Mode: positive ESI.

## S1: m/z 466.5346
ions = [(466.535,100,"C32H68N+ precursor"),(242.284,6,"C16H36N+"),(243.289,3),(214.248,3)]
The ion is C32H68N+. Class: Organonitrogen compounds. RT 10.0 min.

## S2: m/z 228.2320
ions = [(228.231,100,"C14H30NO+ precursor"),(109.101,11,"C8H13+"),(193.195,7,"C14H25+ (H2O + NH3 lost)"),(210.221,6,"C14H28N+ (H2O lost)"),(123.115,5),(95.087,4)]
Likely formula C14H29NO ([M+H]+, ion C14H30NO+). RT 8.0 min.

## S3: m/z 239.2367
ions = [(221.227,100,"C16H29+ (H2O lost)"),(109.101,62,"C8H13+"),(123.116,54,"C9H15+"),(95.085,41,"C7H11+"),(222.230,34),(172.098,16),(151.146,13),(165.168,13),(179.179,13,"C13H23+ (C3H8O lost)"),(125.132,10,"C9H17+")]
The ion is C16H31O+. RT 8.3 min.

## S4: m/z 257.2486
ions = [(221.226,100,"C16H29+ (2 H2O lost)"),(109.101,50,"C8H13+"),(257.248,34,"C16H33O2+ precursor"),(123.117,25,"C9H15+"),(95.086,25,"C7H11+"),(111.117,22,"C8H15+"),(222.230,17),(165.162,15),(103.075,14,"C5H11O2+"),(137.133,12,"C10H17+")]
The ion is C16H33O2+. RT 8.4 min.

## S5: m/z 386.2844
ions = [(386.285,100,"C28H36N+ precursor"),(134.097,32,"C9H12N+"),(314.190,5,"C23H24N+ (C5H12 lost)"),(315.198,5,"C23H25N+•"),(135.100,4),(106.065,2,"C7H8N+"),(274.158,2,"C20H20N+"),(182.095,1),(210.127,1,"C15H16N+"),(148.111,1,"C10H14N+")]
Likely formula C28H35N ([M+H]+, ion C28H36N+). Class: Benzene and substituted derivatives. RT 9.8 min.

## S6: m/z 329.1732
ions = [(329.173,100,"C18H26NaO4+ precursor"),(217.047,15,"C10H10NaO4+"),(273.179,3),(218.049,2),(149.061,2,"C9H9O2+"),(171.006,1)]
Likely formula C18H26O4 ([M+Na]+, ion C18H26NaO4+). Class: Benzene and substituted derivatives. RT 7.3 min.
Candidates for C18H26O4 [M+Na]+, with the chance of each: 1-O-ethyl 2-O-(2-ethylhexyl) benzene-1,2-dicarboxylate, CCCCC(CC)COC(=O)c1ccccc1C(=O)OCC, p=0.18; 1-O-ethyl 2-O-octan-2-yl benzene-1,2-dicarboxylate, CCCCCCC(C)OC(=O)c1ccccc1C(=O)OCC, p=0.09; other, p=0.73

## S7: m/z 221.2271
ions = [(221.226,100,"C16H29+ precursor"),(109.102,45,"C8H13+"),(95.085,34,"C7H11+"),(123.117,22,"C9H15+ (C7H14 lost)"),(137.131,11,"C10H17+ (C6H12 lost)"),(165.163,11,"C12H21+ (C4H8 lost)"),(110.105,8),(96.089,6),(124.117,6),(151.148,5,"C11H19+ (C5H10 lost)")]
The ion is C16H29+. RT 8.3 min.

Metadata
Species: Cyanobacteria
Acquired on: maXis
Study: Cyanobacteria Plate 32 33 34
Keywords: cyanobacterial extracts
